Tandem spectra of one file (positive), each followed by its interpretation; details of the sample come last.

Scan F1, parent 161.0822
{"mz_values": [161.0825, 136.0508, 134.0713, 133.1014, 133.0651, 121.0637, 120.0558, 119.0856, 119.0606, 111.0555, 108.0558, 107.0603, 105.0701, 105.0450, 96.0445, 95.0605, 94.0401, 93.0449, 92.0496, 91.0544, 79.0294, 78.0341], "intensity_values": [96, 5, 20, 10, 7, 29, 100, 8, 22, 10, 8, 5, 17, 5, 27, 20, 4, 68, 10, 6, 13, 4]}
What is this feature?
Ion formula C8H9N4+; adduct and structure open. Confidence 0.97. Retention 0.2 min.
Peak assignments: 161.0825 C8H9N4+ precursor | 134.0713 C7H8N3+ | 121.0637 C6H7N3+• | 120.0558 C6H6N3+ | 119.0606 C7H7N2+ | 108.0558 C5H6N3+ | 107.0603 C6H7N2+ | 105.0450 C6H5N2+ | 95.0605 C5H7N2+ | 94.0401 C4H4N3+ | 93.0449 C5H5N2+ | 92.0496 C6H6N+ | 79.0294 C4H3N2+ | 78.0341 C5H4N+

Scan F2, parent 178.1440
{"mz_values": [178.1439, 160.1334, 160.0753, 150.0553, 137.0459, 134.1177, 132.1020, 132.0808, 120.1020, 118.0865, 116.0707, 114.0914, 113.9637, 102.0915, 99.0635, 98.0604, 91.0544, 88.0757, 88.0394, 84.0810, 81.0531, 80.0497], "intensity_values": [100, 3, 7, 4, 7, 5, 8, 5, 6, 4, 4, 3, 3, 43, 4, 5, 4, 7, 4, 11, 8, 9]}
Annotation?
Likely formula C8H19NO3 ([M+H]+, ion C8H20NO3+). Confidence 0.92. Retention 0.9 min.
Peak assignments: 178.1439 C8H20NO3+ precursor | 160.1334 C8H18NO2+ | 134.1177 C6H16NO2+ | 132.1020 C6H14NO2+ | 120.1020 C5H14NO2+ | 118.0865 C5H12NO2+ | 116.0707 C5H10NO2+ | 114.0914 C6H12NO+ | 102.0915 C5H12NO+ | 98.0604 C5H8NO+ | 91.0544 C7H7+ | 88.0757 C4H10NO+ | 88.0394 C3H6NO2+ | 84.0810 C5H10N+ | 80.0497 C5H6N+

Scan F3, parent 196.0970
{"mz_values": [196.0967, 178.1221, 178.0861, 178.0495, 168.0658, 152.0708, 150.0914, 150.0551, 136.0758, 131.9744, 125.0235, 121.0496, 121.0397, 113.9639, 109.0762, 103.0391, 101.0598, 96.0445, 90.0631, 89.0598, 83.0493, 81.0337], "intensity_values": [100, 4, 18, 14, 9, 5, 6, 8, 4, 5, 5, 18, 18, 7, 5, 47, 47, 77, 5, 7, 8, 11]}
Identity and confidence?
Ion formula C10H14NO3+; adduct and structure open. Confidence 1.00. Retention 1.0 min.
Peak assignments: 196.0967 C10H14NO3+ precursor | 178.0861 C10H12NO2+ | 168.0658 C8H10NO3+ | 152.0708 C8H10NO2+ | 150.0914 C9H12NO+ | 150.0551 C8H8NO2+ | 136.0758 C8H10NO+ | 125.0235 C6H5O3+ | 103.0391 C4H7O3+ | 101.0598 C5H9O2+ | 96.0445 C5H6NO+ | 89.0598 C4H9O2+ | 83.0493 C5H7O+ | 81.0337 C5H5O+

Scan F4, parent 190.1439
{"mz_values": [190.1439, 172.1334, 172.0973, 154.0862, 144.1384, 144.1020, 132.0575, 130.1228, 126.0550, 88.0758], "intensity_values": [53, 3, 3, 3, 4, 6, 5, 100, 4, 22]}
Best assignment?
Likely formula C9H19NO3 ([M+H]+, ion C9H20NO3+). Confidence 0.97. Retention 1.1 min.
Peak assignments: 190.1439 C9H20NO3+ precursor | 144.1384 C8H18NO+ | 144.1020 C7H14NO2+ | 130.1228 C7H16NO+ | 88.0758 C4H10NO+
Candidates for C9H19NO3 [M+H]+, with the chance of each: CC(C)CC(NC(C)CO)C(=O)O (0.49) | 2-(2-hydroxypropylamino)-4-methylpentanoic acid, CC(C)CC(NCC(C)O)C(=O)O (0.23) | none of these (0.28)

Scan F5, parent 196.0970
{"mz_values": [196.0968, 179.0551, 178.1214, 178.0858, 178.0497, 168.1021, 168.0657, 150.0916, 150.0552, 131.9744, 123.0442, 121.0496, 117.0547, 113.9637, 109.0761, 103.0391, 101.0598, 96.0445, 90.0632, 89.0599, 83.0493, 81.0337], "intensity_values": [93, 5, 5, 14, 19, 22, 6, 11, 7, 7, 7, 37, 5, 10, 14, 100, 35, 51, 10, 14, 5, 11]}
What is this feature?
Ion formula C10H14NO3+; adduct and structure open. Confidence 1.00. Retention 1.1 min.
Peak assignments: 196.0968 C10H14NO3+ precursor | 178.0858 C10H12NO2+ | 168.1021 C9H14NO2+ | 168.0657 C8H10NO3+ | 150.0916 C9H12NO+ | 150.0552 C8H8NO2+ | 123.0442 C7H7O2+ | 117.0547 C5H9O3+ | 103.0391 C4H7O3+ | 101.0598 C5H9O2+ | 96.0445 C5H6NO+ | 89.0599 C4H9O2+ | 83.0493 C5H7O+ | 81.0337 C5H5O+

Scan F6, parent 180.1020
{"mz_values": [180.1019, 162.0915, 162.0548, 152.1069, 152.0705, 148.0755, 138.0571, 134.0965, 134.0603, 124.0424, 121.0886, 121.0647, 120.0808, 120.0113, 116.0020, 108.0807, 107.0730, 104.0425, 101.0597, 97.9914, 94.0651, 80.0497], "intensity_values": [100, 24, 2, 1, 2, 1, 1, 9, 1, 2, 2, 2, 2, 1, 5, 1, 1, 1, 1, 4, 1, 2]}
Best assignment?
Likely formula C10H13NO2 ([M+H]+, ion C10H14NO2+). Confidence 0.92. Retention 1.1 min.
Peak assignments: 180.1019 C10H14NO2+ precursor | 162.0915 C10H12NO+ | 152.0705 C8H10NO2+ | 148.0755 C9H10NO+ | 134.0965 C9H12N+ | 134.0603 C8H8NO+ | 121.0647 C8H9O+ | 120.0808 C8H10N+ | 108.0807 C7H10N+ | 80.0497 C5H6N+
Candidates for C10H13NO2 [M+H]+, with the chance of each: fusaric acid, CCCCc1ccc(C(=O)O)nc1 (0.20) | 3-(5-ethyl-2-pyridinyl)propanoic acid, CCc1ccc(CCC(=O)O)nc1 (0.04) | none of these (0.76)

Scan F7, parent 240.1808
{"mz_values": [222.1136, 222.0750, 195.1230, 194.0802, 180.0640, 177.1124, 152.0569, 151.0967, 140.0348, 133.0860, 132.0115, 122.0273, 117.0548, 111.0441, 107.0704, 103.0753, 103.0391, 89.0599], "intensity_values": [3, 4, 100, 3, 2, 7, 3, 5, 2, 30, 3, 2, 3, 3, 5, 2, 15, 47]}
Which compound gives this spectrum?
Likely formula C10H22O5 ([M+NH4]+, ion C10H26NO5+). Class: Organooxygen compounds. Confidence 0.93. Retention 1.1 min.
Peak assignments: 195.1230 C8H19O5+ | 177.1124 C8H17O4+ | 151.0967 C6H15O4+ | 107.0704 C4H11O3+ | 103.0391 C4H7O3+ | 89.0599 C4H9O2+
Candidates for C10H22O5 [M+NH4]+, with the chance of each: 3,6,9,12-Tetraoxatetradecan-1-ol, CCOCCOCCOCCOCCO (0.43) | none of these (0.57)

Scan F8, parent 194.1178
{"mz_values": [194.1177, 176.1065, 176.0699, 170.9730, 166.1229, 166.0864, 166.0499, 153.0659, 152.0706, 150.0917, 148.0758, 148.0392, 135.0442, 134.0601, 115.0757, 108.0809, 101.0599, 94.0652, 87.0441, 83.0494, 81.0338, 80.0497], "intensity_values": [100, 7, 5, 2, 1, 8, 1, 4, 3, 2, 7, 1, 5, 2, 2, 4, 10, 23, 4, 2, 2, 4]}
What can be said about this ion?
Ion formula C11H16NO2+; adduct and structure open. Confidence 0.99. Retention 1.1 min.
Peak assignments: 194.1177 C11H16NO2+ precursor | 176.1065 C11H14NO+ | 166.1229 C10H16NO+ | 166.0864 C9H12NO2+ | 152.0706 C8H10NO2+ | 150.0917 C9H12NO+ | 148.0758 C9H10NO+ | 135.0442 C8H7O2+ | 134.0601 C8H8NO+ | 115.0757 C6H11O2+ | 108.0809 C7H10N+ | 101.0599 C5H9O2+ | 94.0652 C6H8N+ | 87.0441 C4H7O2+ | 83.0494 C5H7O+ | 81.0338 C5H5O+ | 80.0497 C5H6N+

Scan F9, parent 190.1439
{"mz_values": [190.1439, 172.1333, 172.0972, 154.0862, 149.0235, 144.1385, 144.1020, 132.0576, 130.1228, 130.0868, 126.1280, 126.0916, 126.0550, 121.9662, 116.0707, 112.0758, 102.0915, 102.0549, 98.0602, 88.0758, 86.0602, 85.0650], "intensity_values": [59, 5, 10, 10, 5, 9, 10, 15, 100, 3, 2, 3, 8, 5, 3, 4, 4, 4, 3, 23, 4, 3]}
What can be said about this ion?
Likely formula C9H19NO3 ([M+H]+, ion C9H20NO3+). Confidence 0.96. Retention 1.2 min.
Peak assignments: 190.1439 C9H20NO3+ precursor | 172.1333 C9H18NO2+ | 144.1385 C8H18NO+ | 144.1020 C7H14NO2+ | 130.1228 C7H16NO+ | 102.0549 C4H8NO2+ | 88.0758 C4H10NO+ | 86.0602 C4H8NO+
Candidates for C9H19NO3 [M+H]+, with the chance of each: CC(C)CC(NC(C)CO)C(=O)O (0.49) | 2-(2-hydroxypropylamino)-4-methylpentanoic acid, CC(C)CC(NCC(C)O)C(=O)O (0.23) | none of these (0.28)

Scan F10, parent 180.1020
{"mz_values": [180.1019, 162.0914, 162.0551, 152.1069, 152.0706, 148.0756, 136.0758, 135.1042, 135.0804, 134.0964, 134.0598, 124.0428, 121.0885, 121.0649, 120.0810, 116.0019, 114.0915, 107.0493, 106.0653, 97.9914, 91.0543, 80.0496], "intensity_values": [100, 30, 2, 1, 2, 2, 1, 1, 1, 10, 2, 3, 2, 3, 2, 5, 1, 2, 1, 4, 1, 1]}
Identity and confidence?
Likely formula C10H13NO2 ([M+H]+, ion C10H14NO2+). Confidence 0.93. Retention 1.2 min.
Peak assignments: 180.1019 C10H14NO2+ precursor | 162.0914 C10H12NO+ | 152.0706 C8H10NO2+ | 148.0756 C9H10NO+ | 136.0758 C8H10NO+ | 134.0964 C9H12N+ | 134.0598 C8H8NO+ | 121.0649 C8H9O+ | 120.0810 C8H10N+ | 107.0493 C7H7O+ | 91.0543 C7H7+ | 80.0496 C5H6N+
Candidates for C10H13NO2 [M+H]+, with the chance of each: fusaric acid, CCCCc1ccc(C(=O)O)nc1 (0.20) | 3-(5-ethyl-2-pyridinyl)propanoic acid, CCc1ccc(CCC(=O)O)nc1 (0.04) | none of these (0.76)

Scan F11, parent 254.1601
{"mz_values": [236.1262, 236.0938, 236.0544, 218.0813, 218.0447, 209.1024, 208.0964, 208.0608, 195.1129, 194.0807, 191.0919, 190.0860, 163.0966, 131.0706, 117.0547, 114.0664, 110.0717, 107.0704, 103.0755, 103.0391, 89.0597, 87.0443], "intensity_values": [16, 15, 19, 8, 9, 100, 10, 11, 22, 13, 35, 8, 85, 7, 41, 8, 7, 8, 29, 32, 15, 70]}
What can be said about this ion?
Likely formula C10H20O6 ([M+NH4]+, ion C10H24NO6+). Confidence 0.95. Retention 1.3 min.
Peak assignments: 209.1024 C8H17O6+ | 191.0919 C8H15O5+ | 163.0966 C7H15O4+ | 131.0706 C6H11O3+ | 117.0547 C5H9O3+ | 107.0704 C4H11O3+ | 103.0755 C5H11O2+ | 103.0391 C4H7O3+ | 89.0597 C4H9O2+ | 87.0443 C4H7O2+

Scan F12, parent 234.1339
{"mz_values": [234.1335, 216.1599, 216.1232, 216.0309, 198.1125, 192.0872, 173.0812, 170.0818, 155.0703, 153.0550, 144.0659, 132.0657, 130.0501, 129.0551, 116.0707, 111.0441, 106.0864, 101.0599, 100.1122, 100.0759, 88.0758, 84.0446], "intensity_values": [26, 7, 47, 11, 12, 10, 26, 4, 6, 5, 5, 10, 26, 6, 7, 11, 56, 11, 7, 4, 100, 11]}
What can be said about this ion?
Likely formula C10H19NO5 ([M+H]+, ion C10H20NO5+). Confidence 0.94. Retention 1.3 min.
Peak assignments: 234.1335 C10H20NO5+ precursor | 216.1232 C10H18NO4+ | 198.1125 C10H16NO3+ | 192.0872 C7H14NO5+ | 173.0812 C8H13O4+ | 170.0818 C8H12NO3+ | 155.0703 C8H11O3+ | 153.0550 C8H9O3+ | 144.0659 C6H10NO3+ | 132.0657 C5H10NO3+ | 130.0501 C5H8NO3+ | 129.0551 C6H9O3+ | 116.0707 C5H10NO2+ | 111.0441 C6H7O2+ | 106.0864 C4H12NO2+ | 101.0599 C5H9O2+ | 100.1122 C6H14N+ | 100.0759 C5H10NO+ | 88.0758 C4H10NO+ | 84.0446 C4H6NO+
Candidates for C10H19NO5 [M+H]+, with the chance of each: O=C(O)CCCCC(=O)OCCNCCO (in silico) (0.08) | 6-[bis(2-hydroxyethyl)amino]-6-oxohexanoic acid, O=C(O)CCCCC(=O)N(CCO)CCO (in silico) (0.04) | none of these (0.88)

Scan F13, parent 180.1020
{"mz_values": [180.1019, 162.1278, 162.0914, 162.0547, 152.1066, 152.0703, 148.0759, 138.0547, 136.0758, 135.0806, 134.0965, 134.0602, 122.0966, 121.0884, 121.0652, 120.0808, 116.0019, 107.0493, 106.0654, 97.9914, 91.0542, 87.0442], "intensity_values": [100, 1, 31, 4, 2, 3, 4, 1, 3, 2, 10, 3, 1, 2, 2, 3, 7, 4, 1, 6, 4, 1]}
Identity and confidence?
Likely formula C10H13NO2 ([M+H]+, ion C10H14NO2+). Confidence 0.93. Retention 1.4 min.
Peak assignments: 180.1019 C10H14NO2+ precursor | 162.0914 C10H12NO+ | 152.1066 C9H14NO+ | 152.0703 C8H10NO2+ | 148.0759 C9H10NO+ | 136.0758 C8H10NO+ | 135.0806 C9H11O+ | 134.0965 C9H12N+ | 134.0602 C8H8NO+ | 122.0966 C8H12N+ | 121.0652 C8H9O+ | 120.0808 C8H10N+ | 107.0493 C7H7O+ | 91.0542 C7H7+
Candidates for C10H13NO2 [M+H]+, with the chance of each: fusaric acid, CCCCc1ccc(C(=O)O)nc1 (0.20) | 3-(5-ethyl-2-pyridinyl)propanoic acid, CCc1ccc(CCC(=O)O)nc1 (0.04) | none of these (0.76)

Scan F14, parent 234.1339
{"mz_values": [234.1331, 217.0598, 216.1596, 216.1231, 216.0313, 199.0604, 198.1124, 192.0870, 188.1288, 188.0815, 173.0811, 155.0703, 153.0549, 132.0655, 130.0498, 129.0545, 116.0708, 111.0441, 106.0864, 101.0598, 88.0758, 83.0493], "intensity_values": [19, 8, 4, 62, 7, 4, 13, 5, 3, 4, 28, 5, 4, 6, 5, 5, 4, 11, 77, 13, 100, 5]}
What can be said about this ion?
Likely formula C10H19NO5 ([M+H]+, ion C10H20NO5+). Confidence 0.97. Retention 1.4 min.
Peak assignments: 234.1331 C10H20NO5+ precursor | 216.1231 C10H18NO4+ | 198.1124 C10H16NO3+ | 192.0870 C7H14NO5+ | 173.0811 C8H13O4+ | 155.0703 C8H11O3+ | 132.0655 C5H10NO3+ | 130.0498 C5H8NO3+ | 129.0545 C6H9O3+ | 116.0708 C5H10NO2+ | 111.0441 C6H7O2+ | 106.0864 C4H12NO2+ | 101.0598 C5H9O2+ | 88.0758 C4H10NO+ | 83.0493 C5H7O+
Candidates for C10H19NO5 [M+H]+, with the chance of each: O=C(O)CCCCC(=O)OCCNCCO (in silico) (0.08) | 6-[bis(2-hydroxyethyl)amino]-6-oxohexanoic acid, O=C(O)CCCCC(=O)N(CCO)CCO (in silico) (0.04) | none of these (0.88)

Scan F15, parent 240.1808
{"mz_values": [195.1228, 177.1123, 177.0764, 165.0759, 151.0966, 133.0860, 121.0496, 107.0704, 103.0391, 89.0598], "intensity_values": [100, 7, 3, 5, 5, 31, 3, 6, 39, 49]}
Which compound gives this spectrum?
Likely formula C10H22O5 ([M+NH4]+, ion C10H26NO5+). Class: Organooxygen compounds. Confidence 0.93. Retention 1.4 min.
Peak assignments: 195.1228 C8H19O5+ | 177.1123 C8H17O4+ | 151.0966 C6H15O4+ | 107.0704 C4H11O3+ | 103.0391 C4H7O3+ | 89.0598 C4H9O2+
Candidates for C10H22O5 [M+NH4]+, with the chance of each: 3,6,9,12-Tetraoxatetradecan-1-ol, CCOCCOCCOCCOCCO (0.43) | none of these (0.57)

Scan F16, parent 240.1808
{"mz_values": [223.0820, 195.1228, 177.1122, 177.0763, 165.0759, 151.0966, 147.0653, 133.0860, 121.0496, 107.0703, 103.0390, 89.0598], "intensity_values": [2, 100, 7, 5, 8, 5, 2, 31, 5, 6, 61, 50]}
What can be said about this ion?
Likely formula C10H22O5 ([M+NH4]+, ion C10H26NO5+). Class: Organooxygen compounds. Confidence 0.92. Retention 1.5 min.
Peak assignments: 195.1228 C8H19O5+ | 177.1122 C8H17O4+ | 151.0966 C6H15O4+ | 121.0496 C4H9O4+ | 107.0703 C4H11O3+ | 103.0390 C4H7O3+ | 89.0598 C4H9O2+
Candidates for C10H22O5 [M+NH4]+, with the chance of each: 3,6,9,12-Tetraoxatetradecan-1-ol, CCOCCOCCOCCOCCO (0.43) | none of these (0.57)

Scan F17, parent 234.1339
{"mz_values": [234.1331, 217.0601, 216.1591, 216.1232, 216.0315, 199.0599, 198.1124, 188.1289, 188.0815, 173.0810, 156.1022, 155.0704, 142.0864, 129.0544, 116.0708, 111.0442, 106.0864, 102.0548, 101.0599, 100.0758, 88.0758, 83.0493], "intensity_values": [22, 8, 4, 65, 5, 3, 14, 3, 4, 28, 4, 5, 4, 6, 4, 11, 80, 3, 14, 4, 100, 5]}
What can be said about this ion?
Likely formula C10H19NO5 ([M+H]+, ion C10H20NO5+). Confidence 0.97. Retention 1.5 min.
Peak assignments: 234.1331 C10H20NO5+ precursor | 216.1232 C10H18NO4+ | 198.1124 C10H16NO3+ | 173.0810 C8H13O4+ | 155.0704 C8H11O3+ | 129.0544 C6H9O3+ | 111.0442 C6H7O2+ | 106.0864 C4H12NO2+ | 101.0599 C5H9O2+ | 88.0758 C4H10NO+ | 83.0493 C5H7O+
Candidates for C10H19NO5 [M+H]+, with the chance of each: O=C(O)CCCCC(=O)OCCNCCO (in silico) (0.08) | 6-[bis(2-hydroxyethyl)amino]-6-oxohexanoic acid, O=C(O)CCCCC(=O)N(CCO)CCO (in silico) (0.04) | none of these (0.88)

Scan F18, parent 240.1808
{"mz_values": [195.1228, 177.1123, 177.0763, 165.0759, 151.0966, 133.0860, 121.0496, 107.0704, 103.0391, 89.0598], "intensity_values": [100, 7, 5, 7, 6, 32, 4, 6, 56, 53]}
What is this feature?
Likely formula C10H22O5 ([M+NH4]+, ion C10H26NO5+). Class: Organooxygen compounds. Confidence 0.92. Retention 1.6 min.
Peak assignments: 195.1228 C8H19O5+ | 177.1123 C8H17O4+ | 151.0966 C6H15O4+ | 121.0496 C4H9O4+ | 107.0704 C4H11O3+ | 103.0391 C4H7O3+ | 89.0598 C4H9O2+
Candidates for C10H22O5 [M+NH4]+, with the chance of each: 3,6,9,12-Tetraoxatetradecan-1-ol, CCOCCOCCOCCOCCO (0.43) | none of these (0.57)

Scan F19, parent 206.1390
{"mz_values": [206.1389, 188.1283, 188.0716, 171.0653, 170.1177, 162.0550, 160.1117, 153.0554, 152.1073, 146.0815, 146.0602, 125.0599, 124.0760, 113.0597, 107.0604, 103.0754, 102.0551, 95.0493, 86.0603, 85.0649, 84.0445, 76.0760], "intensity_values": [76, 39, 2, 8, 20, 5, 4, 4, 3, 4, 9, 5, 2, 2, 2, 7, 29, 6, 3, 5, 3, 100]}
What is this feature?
[M+H]+ of C9H19NO4. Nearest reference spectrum Dexpanthenol, CC(C)(CO)C(O)C(=O)NCCCO; the fit is partial, so an isomer is as likely. Belongs to Fatty Acyls. Retention 1.6 min.
Peak assignments: 206.1389 C9H20NO4+ precursor | 188.1283 C9H18NO3+ | 170.1177 C9H16NO2+ | 152.1073 C9H14NO+ | 124.0760 C7H10NO+ | 113.0597 C6H9O2+ | 103.0754 C5H11O2+ | 102.0551 C4H8NO2+ | 95.0493 C6H7O+ | 86.0603 C4H8NO+ | 85.0649 C5H9O+ | 84.0445 C4H6NO+ | 76.0760 C3H10NO+

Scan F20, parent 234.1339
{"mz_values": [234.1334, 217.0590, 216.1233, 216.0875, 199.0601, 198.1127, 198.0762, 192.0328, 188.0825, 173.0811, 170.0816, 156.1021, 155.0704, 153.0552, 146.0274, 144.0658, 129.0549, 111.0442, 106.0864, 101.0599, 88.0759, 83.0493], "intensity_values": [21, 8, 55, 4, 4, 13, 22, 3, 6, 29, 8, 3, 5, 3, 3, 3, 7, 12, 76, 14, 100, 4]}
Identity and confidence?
Likely formula C10H19NO5 ([M+H]+, ion C10H20NO5+). Confidence 0.97. Retention 1.7 min.
Peak assignments: 234.1334 C10H20NO5+ precursor | 216.1233 C10H18NO4+ | 198.1127 C10H16NO3+ | 173.0811 C8H13O4+ | 170.0816 C8H12NO3+ | 155.0704 C8H11O3+ | 129.0549 C6H9O3+ | 111.0442 C6H7O2+ | 106.0864 C4H12NO2+ | 101.0599 C5H9O2+ | 88.0759 C4H10NO+ | 83.0493 C5H7O+
Candidates for C10H19NO5 [M+H]+, with the chance of each: O=C(O)CCCCC(=O)OCCNCCO (in silico) (0.08) | 6-[bis(2-hydroxyethyl)amino]-6-oxohexanoic acid, O=C(O)CCCCC(=O)N(CCO)CCO (in silico) (0.04) | none of these (0.88)

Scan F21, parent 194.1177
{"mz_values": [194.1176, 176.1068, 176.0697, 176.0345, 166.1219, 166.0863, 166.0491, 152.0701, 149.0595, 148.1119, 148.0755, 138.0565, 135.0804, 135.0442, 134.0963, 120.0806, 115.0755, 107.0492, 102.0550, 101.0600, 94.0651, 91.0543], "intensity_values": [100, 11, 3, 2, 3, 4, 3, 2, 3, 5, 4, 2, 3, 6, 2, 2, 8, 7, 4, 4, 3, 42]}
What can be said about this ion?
Ion formula C11H16NO2+; adduct and structure open. Confidence 1.00. Retention 1.7 min.
Peak assignments: 194.1176 C11H16NO2+ precursor | 176.1068 C11H14NO+ | 166.1219 C10H16NO+ | 166.0863 C9H12NO2+ | 152.0701 C8H10NO2+ | 149.0595 C9H9O2+ | 148.1119 C10H14N+ | 148.0755 C9H10NO+ | 135.0804 C9H11O+ | 135.0442 C8H7O2+ | 134.0963 C9H12N+ | 120.0806 C8H10N+ | 115.0755 C6H11O2+ | 107.0492 C7H7O+ | 102.0550 C4H8NO2+ | 101.0600 C5H9O2+ | 94.0651 C6H8N+ | 91.0543 C7H7+

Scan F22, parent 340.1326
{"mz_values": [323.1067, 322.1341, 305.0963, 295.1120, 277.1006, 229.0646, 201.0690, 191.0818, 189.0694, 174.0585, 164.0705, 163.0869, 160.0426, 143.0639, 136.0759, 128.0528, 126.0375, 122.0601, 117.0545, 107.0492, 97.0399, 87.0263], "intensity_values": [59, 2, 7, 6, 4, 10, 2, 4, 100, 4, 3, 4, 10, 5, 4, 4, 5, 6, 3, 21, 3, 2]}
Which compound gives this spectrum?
Ion formula C15H22N3O4S+; adduct and structure open. Class: Carboxylic acids and derivatives. Confidence 1.00. Retention 1.7 min.
Peak assignments: 323.1067 C15H19N2O4S+ | 305.0963 C15H17N2O3S+ | 295.1120 C14H19N2O3S+ | 229.0646 C9H13N2O3S+ | 191.0818 C10H11N2O2+ | 189.0694 C7H13N2O2S+ | 174.0585 C7H12NO2S+ | 160.0426 C6H10NO2S+ | 143.0639 C6H11N2S+ | 136.0759 C8H10NO+ | 128.0528 C6H10NS+ | 126.0375 C6H8NS+ | 122.0601 C7H8NO+ | 107.0492 C7H7O+

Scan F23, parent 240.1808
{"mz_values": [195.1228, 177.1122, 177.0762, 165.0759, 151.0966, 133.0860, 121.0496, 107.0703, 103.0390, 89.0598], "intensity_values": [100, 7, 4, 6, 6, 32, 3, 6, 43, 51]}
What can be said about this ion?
Likely formula C10H22O5 ([M+NH4]+, ion C10H26NO5+). Class: Organooxygen compounds. Confidence 0.93. Retention 1.7 min.
Peak assignments: 195.1228 C8H19O5+ | 177.1122 C8H17O4+ | 151.0966 C6H15O4+ | 107.0703 C4H11O3+ | 103.0390 C4H7O3+ | 89.0598 C4H9O2+
Candidates for C10H22O5 [M+NH4]+, with the chance of each: 3,6,9,12-Tetraoxatetradecan-1-ol, CCOCCOCCOCCOCCO (0.43) | none of these (0.57)

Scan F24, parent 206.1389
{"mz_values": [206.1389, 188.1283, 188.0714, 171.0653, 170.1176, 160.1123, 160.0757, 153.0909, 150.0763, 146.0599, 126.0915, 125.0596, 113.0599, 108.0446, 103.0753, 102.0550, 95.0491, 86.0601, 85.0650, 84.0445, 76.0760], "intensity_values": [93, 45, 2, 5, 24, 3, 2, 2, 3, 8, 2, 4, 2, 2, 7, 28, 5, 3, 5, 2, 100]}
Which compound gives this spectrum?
Level 3: C9H19NO4 | [M+H]+ | Dexpanthenol or isomer | CC(C)(CO)C(O)C(=O)NCCCO. Class: Fatty Acyls. Retention 1.8 min.
Peak assignments: 206.1389 C9H20NO4+ precursor | 188.1283 C9H18NO3+ | 170.1176 C9H16NO2+ | 113.0599 C6H9O2+ | 103.0753 C5H11O2+ | 102.0550 C4H8NO2+ | 95.0491 C6H7O+ | 86.0601 C4H8NO+ | 85.0650 C5H9O+ | 84.0445 C4H6NO+ | 76.0760 C3H10NO+

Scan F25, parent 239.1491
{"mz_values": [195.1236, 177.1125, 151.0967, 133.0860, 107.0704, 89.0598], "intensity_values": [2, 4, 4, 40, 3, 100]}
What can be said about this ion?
Ion formula C10H23O6+; adduct and structure open. Class: Organooxygen compounds. Possibly formed in the source. Confidence 1.00. Retention 1.8 min.
Peak assignments: 177.1125 C8H17O4+ | 89.0598 C4H9O2+

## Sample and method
Source given for the study: environmental samples
MS platform: Q Exactive
Preparation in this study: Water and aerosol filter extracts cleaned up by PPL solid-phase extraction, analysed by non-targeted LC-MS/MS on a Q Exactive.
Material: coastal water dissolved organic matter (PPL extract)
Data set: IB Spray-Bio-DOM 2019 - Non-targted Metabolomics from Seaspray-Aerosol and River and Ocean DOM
